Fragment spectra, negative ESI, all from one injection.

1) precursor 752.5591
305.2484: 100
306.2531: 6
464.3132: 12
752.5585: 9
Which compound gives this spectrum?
C43H79NO7P-; most likely C43H80NO7P as [M-H]-. No structure assigned. Class: Glycerophospholipids. It comes off at 16.0 min. Collision energy 30.

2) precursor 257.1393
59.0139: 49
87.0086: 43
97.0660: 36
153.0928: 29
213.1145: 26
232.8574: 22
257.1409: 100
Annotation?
The ion is C13H21O5-. It comes off at 16.0 min. Collision energy 30.

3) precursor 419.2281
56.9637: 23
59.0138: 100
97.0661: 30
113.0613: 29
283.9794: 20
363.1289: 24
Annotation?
The ion is C20H35O9-. It comes off at 16.0 min. Collision energy 30.

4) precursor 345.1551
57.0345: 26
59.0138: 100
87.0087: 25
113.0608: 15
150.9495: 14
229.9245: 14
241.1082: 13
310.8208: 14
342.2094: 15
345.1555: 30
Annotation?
The ion is C16H25O8-. It comes off at 16.0 min. Collision energy 30.

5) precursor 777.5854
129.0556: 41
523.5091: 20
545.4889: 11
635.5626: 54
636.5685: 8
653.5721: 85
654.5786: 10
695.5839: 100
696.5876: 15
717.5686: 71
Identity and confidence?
No annotation. It comes off at 16.0 min. Collision energy 30.

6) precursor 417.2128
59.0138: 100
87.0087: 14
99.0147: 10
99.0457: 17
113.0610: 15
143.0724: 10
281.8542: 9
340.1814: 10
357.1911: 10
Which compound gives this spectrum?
Fragments: 113.0610 C6H9O2-, 99.0457 C5H7O2-, 59.0138 C2H3O2-. The ion is C20H33O9-. It comes off at 16.0 min. Collision energy 30.

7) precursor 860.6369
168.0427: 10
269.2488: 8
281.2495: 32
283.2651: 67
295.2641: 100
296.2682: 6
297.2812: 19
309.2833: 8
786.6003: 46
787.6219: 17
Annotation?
phosphatidylcholine; PC 18:0_19:1; C45H88NO8P; [M+CH3COO]-. Double-bond positions are not determined. It comes off at 16.0 min. Collision energy 30.

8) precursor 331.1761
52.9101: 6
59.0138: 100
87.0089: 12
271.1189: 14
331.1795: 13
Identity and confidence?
Fragments: 271.1189 C13H19O6-, 87.0089 C3H3O3-, 59.0138 C2H3O2-. The ion is C16H27O7-. It comes off at 16.0 min. Collision energy 30.

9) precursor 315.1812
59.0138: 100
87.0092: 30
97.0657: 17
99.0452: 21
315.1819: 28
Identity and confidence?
Assigned ions: 99.0452 C5H7O2-, 87.0092 C3H3O3-, 59.0138 C2H3O2-. The ion is C16H27O6-. It comes off at 16.0 min. Collision energy 30.

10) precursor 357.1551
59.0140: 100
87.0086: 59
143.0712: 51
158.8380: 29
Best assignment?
Peaks explained: 143.0712 C7H11O3-, 87.0086 C3H3O3-, 59.0140 C2H3O2-. The ion is C17H25O8-. It comes off at 16.0 min. Collision energy 30.

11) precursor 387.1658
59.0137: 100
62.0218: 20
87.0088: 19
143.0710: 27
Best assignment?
Assigned ions: 143.0710 C7H11O3-, 87.0088 C3H3O3-, 59.0137 C2H3O2-. The ion is C18H27O9-. It comes off at 16.0 min. Collision energy 30.

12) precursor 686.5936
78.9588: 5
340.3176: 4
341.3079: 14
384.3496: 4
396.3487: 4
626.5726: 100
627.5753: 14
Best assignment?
Fragment formulas: 626.5726 C38H76NO5-, 396.3487 C24H46NO3-. The ion is C40H80NO7-. Class: Sphingolipids. It comes off at 16.0 min. Collision energy 30.

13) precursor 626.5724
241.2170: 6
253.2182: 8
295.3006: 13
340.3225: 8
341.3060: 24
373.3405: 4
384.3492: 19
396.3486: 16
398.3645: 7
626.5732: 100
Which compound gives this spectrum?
Peaks explained: 384.3492 C23H46NO3-, 341.3060 C21H41O3-. The ion is C38H76NO5-. It comes off at 16.0 min. Collision energy 30.

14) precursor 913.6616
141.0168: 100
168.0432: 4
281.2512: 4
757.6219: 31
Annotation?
Not annotated. It comes off at 16.0 min. Collision energy 30.

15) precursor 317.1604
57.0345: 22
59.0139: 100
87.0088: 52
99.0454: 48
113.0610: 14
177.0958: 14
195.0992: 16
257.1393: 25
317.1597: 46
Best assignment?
Main product ions: 87.0088 C3H3O3-, 59.0139 C2H3O2-. The ion is C15H25O7-. It comes off at 16.0 min. Collision energy 30.

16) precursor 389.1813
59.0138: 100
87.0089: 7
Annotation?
Fragments: 87.0089 C3H3O3-, 59.0138 C2H3O2-. The ion is C18H29O9-. It comes off at 16.0 min. Collision energy 30.

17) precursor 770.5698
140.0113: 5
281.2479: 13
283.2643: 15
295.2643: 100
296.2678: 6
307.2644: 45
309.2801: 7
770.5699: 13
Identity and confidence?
[M-H]- of PE 19:1_19:1, C43H82NO8P (rule-based lipid annotation). It comes off at 16.0 min. Collision energy 30.

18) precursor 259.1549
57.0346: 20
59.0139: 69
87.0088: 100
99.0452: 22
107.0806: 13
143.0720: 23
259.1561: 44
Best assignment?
Main product ions: 143.0720 C7H11O3-, 99.0452 C5H7O2-, 87.0088 C3H3O3-, 59.0139 C2H3O2-. The ion is C13H23O5-. It comes off at 16.0 min. Collision energy 30.

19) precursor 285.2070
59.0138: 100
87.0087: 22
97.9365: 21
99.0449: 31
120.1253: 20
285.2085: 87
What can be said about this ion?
Fragment formulas: 99.0449 C5H7O2-, 87.0087 C3H3O3-, 59.0138 C2H3O2-. The ion is C16H29O4-. It comes off at 16.0 min. Collision energy 30.

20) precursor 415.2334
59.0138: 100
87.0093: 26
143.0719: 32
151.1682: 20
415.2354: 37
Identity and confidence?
Fragment formulas: 143.0719 C7H11O3-, 87.0093 C3H3O3-, 59.0138 C2H3O2-. The ion is C21H35O8-. It comes off at 16.0 min. Collision energy 30.

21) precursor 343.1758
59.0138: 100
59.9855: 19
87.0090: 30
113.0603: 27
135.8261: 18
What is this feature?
Main product ions: 113.0603 C6H9O2-, 87.0090 C3H3O3-, 59.0138 C2H3O2-. The ion is C17H27O7-. It comes off at 16.0 min. Collision energy 30.

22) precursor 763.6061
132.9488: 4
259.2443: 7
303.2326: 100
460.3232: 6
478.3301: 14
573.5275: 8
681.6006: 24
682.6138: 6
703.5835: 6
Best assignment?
No annotation. It comes off at 16.0 min. Collision energy 30.

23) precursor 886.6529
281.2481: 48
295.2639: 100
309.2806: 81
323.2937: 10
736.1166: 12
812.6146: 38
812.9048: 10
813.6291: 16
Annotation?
Peaks explained: 309.2806 C20H37O2-, 295.2639 C19H35O2-, 281.2481 C18H33O2-. PC 19:1_20:1, C47H90NO8P, [M+CH3COO]-; phosphatidylcholine by its class-specific fragments. It comes off at 16.0 min. Collision energy 30.

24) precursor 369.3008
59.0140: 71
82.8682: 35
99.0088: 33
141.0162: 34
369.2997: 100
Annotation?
Fragment formulas: 99.0088 C4H3O3-, 59.0140 C2H3O2-. The ion is C22H41O4-. It comes off at 16.0 min. Collision energy 30.

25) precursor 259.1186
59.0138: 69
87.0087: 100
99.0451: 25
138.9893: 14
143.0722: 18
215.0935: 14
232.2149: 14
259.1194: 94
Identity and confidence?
Fragment formulas: 87.0087 C3H3O3-, 59.0138 C2H3O2-. The ion is C12H19O6-. It comes off at 16.1 min. Collision energy 30.

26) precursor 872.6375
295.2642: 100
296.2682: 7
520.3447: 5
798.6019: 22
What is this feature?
Peaks explained: 798.6019 C45H85NO8P-, 295.2642 C19H35O2-. Fragments are those of a phosphatidylcholine. Mass fits PC 19:1_19:1, C46H88NO8P, as [M+CH3COO]-. Chain lengths come from the fragments; sn-positions and double-bond positions are open. It comes off at 16.1 min. Collision energy 30.

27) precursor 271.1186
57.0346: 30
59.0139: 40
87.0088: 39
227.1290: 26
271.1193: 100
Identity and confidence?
Peaks explained: 227.1290 C12H19O4-, 87.0088 C3H3O3-, 59.0139 C2H3O2-, 57.0346 C3H5O-. The ion is C13H19O6-. It comes off at 16.1 min. Collision energy 30.

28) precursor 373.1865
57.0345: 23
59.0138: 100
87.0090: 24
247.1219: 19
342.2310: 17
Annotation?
Assigned ions: 87.0090 C3H3O3-, 59.0138 C2H3O2-, 57.0345 C3H5O-. The ion is C18H29O8-. It comes off at 16.1 min. Collision energy 30.

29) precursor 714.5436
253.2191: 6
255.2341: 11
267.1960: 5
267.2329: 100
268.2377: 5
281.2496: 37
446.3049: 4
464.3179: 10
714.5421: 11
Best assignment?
Fragments: 446.3049 C23H45NO5P-, 281.2496 C18H33O2-, 267.2329 C17H31O2-, 267.1960 C16H27O3-. C40H77NO7P-; most likely C40H78NO7P as [M-H]-. No structure assigned. It comes off at 16.1 min. Collision energy 30.

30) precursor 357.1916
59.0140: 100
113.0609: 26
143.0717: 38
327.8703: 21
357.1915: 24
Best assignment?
Peaks explained: 143.0717 C7H11O3-, 113.0609 C6H9O2-, 59.0140 C2H3O2-. The ion is C18H29O7-. It comes off at 16.1 min. Collision energy 30.

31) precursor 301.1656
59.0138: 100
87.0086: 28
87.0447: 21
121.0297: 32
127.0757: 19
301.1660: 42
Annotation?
Peaks explained: 121.0297 C7H5O2-, 59.0138 C2H3O2-. The ion is C15H25O6-. It comes off at 16.1 min. Collision energy 30.

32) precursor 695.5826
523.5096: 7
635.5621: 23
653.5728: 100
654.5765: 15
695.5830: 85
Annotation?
Fragment formulas: 653.5728 C40H77O6-, 635.5621 C40H75O5-. The ion is C42H79O7-. It comes off at 16.1 min. Collision energy 30.

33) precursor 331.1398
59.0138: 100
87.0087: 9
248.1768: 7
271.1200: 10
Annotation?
The ion is C15H23O8-. It comes off at 16.1 min. Collision energy 30.

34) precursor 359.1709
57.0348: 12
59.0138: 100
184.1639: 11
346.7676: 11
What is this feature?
The ion is C17H27O8-. It comes off at 16.1 min. Collision energy 30.

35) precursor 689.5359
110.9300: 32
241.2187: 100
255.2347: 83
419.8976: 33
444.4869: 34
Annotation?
Unknown. It comes off at 16.1 min. Collision energy 30.

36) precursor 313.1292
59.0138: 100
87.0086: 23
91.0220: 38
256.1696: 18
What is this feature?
The ion is C15H21O7-. This ion alone may not settle the call. It comes off at 16.1 min. Collision energy 30.

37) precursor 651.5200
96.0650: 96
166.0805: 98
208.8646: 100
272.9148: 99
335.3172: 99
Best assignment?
Not annotated. It comes off at 16.1 min. Collision energy 30.

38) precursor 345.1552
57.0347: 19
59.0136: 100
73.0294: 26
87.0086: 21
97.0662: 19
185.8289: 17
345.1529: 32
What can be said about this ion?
Peaks explained: 87.0086 C3H3O3-, 73.0294 C3H5O2-, 59.0136 C2H3O2-. The ion is C16H25O8-. It comes off at 16.1 min. Collision energy 30.

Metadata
Source: Caenorhabditis elegans
Mass spectrometer: Thermo Orbitrap ID-X Tribrid
Preparation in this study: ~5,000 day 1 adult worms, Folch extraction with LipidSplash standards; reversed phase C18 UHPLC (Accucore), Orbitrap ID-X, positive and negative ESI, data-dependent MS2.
Sample: time: day 1 adult; method: negative mode lipidomics, C18; genotype: osm-8(dr170) ptr-23(dr180) double mutant; material: whole worms (day 1 adults); medium: NGM plates with OP50, 51 mM NaCl
Dataset: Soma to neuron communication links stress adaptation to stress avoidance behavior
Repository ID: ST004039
